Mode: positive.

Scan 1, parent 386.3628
75.0492 ... 179
86.0967 ... 430 = C5H12N+
113.0598 ... 247 = C6H9O2+
130.0495 ... 248
148.0609 ... 303
162.1128 ... 4617 = C7H16NO3+
291.2821 ... 190
345.2404 ... 1455
386.3634 ... 10000 = precursor
ID: Ion formula C23H48NO3+; adduct and structure open. Confidence 0.97. Eluted at 6.6 min.

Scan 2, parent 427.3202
81.0699 ... 3682 = C6H9+
95.0856 ... 3008 = C7H11+
147.1169 ... 3315 = C11H15+
163.1116 ... 3306 = C11H15O+
201.1275 ... 3381 = C14H17O+
203.1432 ... 6992 = C14H19O+
215.1429 ... 2734 = C15H19O+
245.1898 ... 2734 = C17H25O+
257.1903 ... 3396 = C18H25O+
427.3203 ... 10000 = precursor
ID: Ion formula C28H43O3+; adduct and structure open. Confidence 0.98. Eluted at 6.8 min.

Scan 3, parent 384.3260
81.0701 ... 710 = C6H9+
83.0857 ... 497 = C6H11+
95.0856 ... 751 = C7H11+
97.1013 ... 374
105.0700 ... 10000 = C8H9+
109.1012 ... 511 = C8H13+
122.0965 ... 8335 = C8H12N+
148.0757 ... 599 = C9H10NO+
204.1384 ... 357
384.3264 ... 4397 = precursor
ID: C26H42NO+; most likely C26H41NO as [M+H]+. No structure assigned. Class: Fatty Acyls. Confidence 0.74. Eluted at 6.8 min.

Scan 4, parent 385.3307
83.0856 ... 2242 = C6H11+
85.1013 ... 2517 = C6H13+
95.0855 ... 2198 = C7H11+
109.1012 ... 2554 = C8H13+
121.1012 ... 2212 = C9H13+
125.0961 ... 4580 = C8H13O+
171.1017 ... 10000 = C9H15O3+
275.2731 ... 2363 = C20H35+
321.3151 ... 2983 = C22H41O+ loss of CH2O2 + H2O
349.3105 ... 3293 = C23H41O2+ loss of 2 H2O
ID: C23H45O4+; most likely C23H44O4 as [M+H]+. No structure assigned. Confidence 0.84. Eluted at 6.9 min.

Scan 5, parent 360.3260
85.1013 ... 296
95.0856 ... 330 = C7H11+
105.0700 ... 8013 = C8H9+
122.0965 ... 7173 = C8H12N+
163.0754 ... 539
360.3263 ... 10000 = precursor
ID: C24H42NO+; most likely C24H41NO as [M+H]+. No structure assigned. Confidence 1.00. Eluted at 7.1 min.
Possible structures for C24H41NO [M+H]+ (probability): C16 0 N-Acyl 2-phenylethylamine, CCCCCCCCCCCCCCCC(=O)NCCc1ccccc1: 30% | not listed: 70%

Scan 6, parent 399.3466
95.0855 ... 4267 = C7H11+
107.0855 ... 4169 = C8H11+
109.1011 ... 3607 = C8H13+
111.0804 ... 4173 = C7H11O+
153.0910 ... 3767 = C9H13O2+
157.0861 ... 10000 = C8H13O3+
171.1020 ... 5121 = C9H15O3+
335.3301 ... 3388 = C23H43O+ loss of CH2O2 + H2O
363.3257 ... 5736 = C24H43O2+ loss of 2 H2O
381.3394 ... 3026
ID: C24H47O4+; most likely C24H46O4 as [M+H]+. No structure assigned. Confidence 0.92. Eluted at 7.1 min.

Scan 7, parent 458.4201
85.1015 ... 1580 = C6H13+
95.0855 ... 1331 = C7H11+
109.1009 ... 1328 = C8H13+
125.0963 ... 2308 = C8H13O+
171.1017 ... 10000 = C9H15O3+
303.3036 ... 1674
321.3160 ... 1494
349.3473 ... 2666 = C24H45O+
377.3416 ... 6050 = C25H45O2+ loss of C2H11NO2
395.3520 ... 7505 = C25H47O3+ loss of C2H9NO
ID: C27H56NO4+; most likely C27H52O4 as [M+NH4]+. No structure assigned. Confidence 0.98. Eluted at 7.3 min.

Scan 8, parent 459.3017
235.0518 ... 4731 = C12H12O3P+
291.1141 ... 6001 = C16H20O3P+
347.1772 ... 10000 = C20H28O3P+
403.2396 ... 1943 = C24H36O3P+ loss of C4H8
ID: C28H44O3P+; most likely C28H43O3P as [M+H]+. No structure assigned. Class: Benzene and substituted derivatives. Confidence 0.90. Eluted at 7.4 min.
Possible structures for C28H43O3P [M+H]+ (probability): bis(2,4-ditert-butylphenyl) hydrogen phosphite, CC(C)(C)c1ccc(OP(O)Oc2ccc(C(C)(C)C)cc2C(C)(C)C)c(C(C)(C)C)c1: 49% | bis(3,5-ditert-butylphenyl) hydrogen phosphite, CC(C)(C)c1cc(OP(O)Oc2cc(C(C)(C)C)cc(C(C)(C)C)c2)cc(C(C)(C)C)c1: 3% | bis(3,4-ditert-butylphenyl) hydrogen phosphite, CC(C)(C)c1ccc(OP(O)Oc2ccc(C(C)(C)C)c(C(C)(C)C)c2)cc1C(C)(C)C: 3% | not listed: 45%

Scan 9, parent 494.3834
95.0855 ... 3489 = C7H11+
109.1011 ... 2520 = C8H13+
114.0550 ... 6411 = C5H8NO2+
158.0449 ... 4050 = C6H8NO4+
170.0812 ... 7090 = C8H12NO3+
206.1175 ... 5596 = C12H16NO2+
266.1386 ... 4158 = C14H20NO4+
289.2885 ... 5005 = C21H37+
440.3524 ... 3281 = C29H46NO2+ loss of 3 H2O
476.3734 ... 10000 = C29H50NO4+ loss of H2O
ID: C29H52NO5+; most likely C29H51NO5 as [M+H]+. No structure assigned. Confidence 0.86. Eluted at 7.5 min.

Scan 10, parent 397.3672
95.0855 ... 10000 = C7H11+
109.1012 ... 6528 = C8H13+
111.0801 ... 3547 = C7H11O+
123.1169 ... 3684 = C9H15+
127.1117 ... 3416 = C8H15O+
155.1066 ... 4861 = C9H15O2+
169.1221 ... 5259 = C10H17O2+
289.2886 ... 4004
303.3039 ... 3865 = C22H39+ loss of C3H10O3
337.3460 ... 4470 = C23H45O+ loss of C2H4O2
ID: Ion formula C25H49O3+; adduct and structure open. Confidence 0.99. Eluted at 7.5 min.

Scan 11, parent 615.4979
81.0701 ... 1335 = C6H9+
93.0700 ... 951 = C7H9+
95.0856 ... 1425 = C7H11+
109.1013 ... 815 = C8H13+
119.0857 ... 782 = C9H11+
121.1010 ... 803 = C9H13+
147.1170 ... 793 = C11H15+
339.2907 ... 792 = C21H39O3+
597.4882 ... 1616 = C39H65O4+ loss of H2O
615.4990 ... 10000 = precursor
ID: Ion formula C39H67O5+; adduct and structure open. Class: Glycerolipids. Confidence 0.91. Eluted at 7.7 min.

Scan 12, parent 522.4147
95.0856 ... 1964 = C7H11+
109.1012 ... 1998 = C8H13+
128.0707 ... 5039 = C6H10NO2+
172.0605 ... 4614 = C7H10NO4+
184.0969 ... 6182 = C9H14NO3+
220.1330 ... 3035 = C13H18NO2+
280.1546 ... 2678 = C15H22NO4+
303.3040 ... 2815 = C22H39+
468.3835 ... 2263 = C31H50NO2+ loss of 3 H2O
504.4048 ... 10000 = C31H54NO4+ loss of H2O
ID: C31H56NO5+; most likely C31H55NO5 as [M+H]+. No structure assigned. Confidence 0.87. Eluted at 7.7 min.

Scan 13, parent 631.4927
81.0700 ... 4680 = C6H9+
93.0699 ... 3945 = C7H9+
95.0855 ... 3987 = C7H11+
107.0855 ... 2661 = C8H11+
121.1012 ... 2732 = C9H13+
135.1169 ... 3340 = C10H15+
179.1430 ... 10000 = C12H19O+
277.2159 ... 9438 = C18H29O2+
337.2733 ... 6548 = C21H37O3+
613.4827 ... 9482 = C39H65O5+ loss of H2O
ID: C39H67O6+; most likely C39H66O6 as [M+H]+. No structure assigned. Class: Glycerolipids. Confidence 0.94. Eluted at 7.7 min.

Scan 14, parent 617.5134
81.0700 ... 2832 = C6H9+
95.0855 ... 2925 = C7H11+
107.0855 ... 1564 = C8H11+
109.1012 ... 1775 = C8H13+
121.1011 ... 1915 = C9H13+
261.2211 ... 2275 = C18H29O+
335.2579 ... 1713 = C21H35O3+
339.2895 ... 3462 = C21H39O3+
599.5039 ... 3594 = C39H67O4+ loss of H2O
617.5137 ... 10000 = precursor
ID: Tentative composition C39H69O5+. Confidence 0.70. Eluted at 7.9 min.

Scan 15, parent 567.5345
81.0701 ... 8970 = C6H9+
83.0857 ... 7261 = C6H11+
95.0856 ... 10000 = C7H11+
97.1013 ... 8096 = C7H13+
109.1013 ... 6982 = C8H13+
111.1169 ... 4111 = C8H15+
123.1169 ... 3752 = C9H15+
135.1166 ... 2075 = C10H15+
247.2422 ... 1985 = C18H31+
265.2527 ... 2695 = C18H33O+
ID: Ion formula C36H71O4+; adduct and structure open. Confidence 0.92. Eluted at 8.4 min.

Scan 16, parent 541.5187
81.0701 ... 7773 = C6H9+
83.0858 ... 5688 = C6H11+
85.1014 ... 1672 = C6H13+
95.0856 ... 10000 = C7H11+
97.1013 ... 8960 = C7H13+
109.1013 ... 7139 = C8H13+
111.1169 ... 4595 = C8H15+
123.1169 ... 4175 = C9H15+
137.1326 ... 2732 = C10H17+
257.2469 ... 3340 = C16H33O2+
ID: Ion formula C34H69O4+; adduct and structure open. Confidence 1.00. Eluted at 8.4 min.

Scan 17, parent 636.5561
81.0701 ... 3274 = C6H9+
83.0857 ... 1761 = C6H11+
95.0855 ... 3477 = C7H11+
97.1012 ... 1418 = C7H13+
109.1012 ... 1746 = C8H13+
121.1012 ... 1582 = C9H13+
135.1168 ... 1277 = C10H15+
337.2736 ... 8267 = C21H37O3+
339.2896 ... 10000 = C21H39O3+
601.5192 ... 5361 = C39H69O4+ loss of H2O + NH3
ID: DG 18:1_18:2, C39H70O5, [M+NH4]+; diacylglycerol by its class-specific fragments. Eluted at 9.0 min.

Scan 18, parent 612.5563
81.0701 ... 802 = C6H9+
83.0857 ... 954 = C6H11+
85.1013 ... 532 = C6H13+
95.0856 ... 1427 = C7H11+
97.1015 ... 569 = C7H13+
109.1011 ... 732 = C8H13+
121.1011 ... 470 = C9H13+
313.2733 ... 2369 = C19H37O3+
339.2898 ... 2046 = C21H39O3+
577.5193 ... 10000 = C37H69O4+ loss of H2O + NH3
ID: diacylglycerol; DG 16:0_18:1; C37H70O5; [M+NH4]+. Eluted at 9.4 min.

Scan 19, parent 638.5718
81.0701 ... 1581 = C6H9+
83.0857 ... 1766 = C6H11+
95.0855 ... 2184 = C7H11+
97.1013 ... 1409 = C7H13+
109.1013 ... 1257 = C8H13+
121.1012 ... 1204 = C9H13+
135.1169 ... 1114 = C10H15+
265.2524 ... 933 = C18H33O+
339.2896 ... 5713 = C21H39O3+
603.5348 ... 10000 = C39H71O4+ loss of H2O + NH3
ID: Head-group and chain ions give diacylglycerol: DG 18:1_18:1, C39H72O5, [M+NH4]+. Eluted at 9.5 min.

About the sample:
Organism or sample type: Homo sapiens
Acquired on: Q Exactive
This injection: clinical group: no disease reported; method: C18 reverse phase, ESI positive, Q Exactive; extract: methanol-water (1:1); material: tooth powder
Study: phase2 1000 teeth
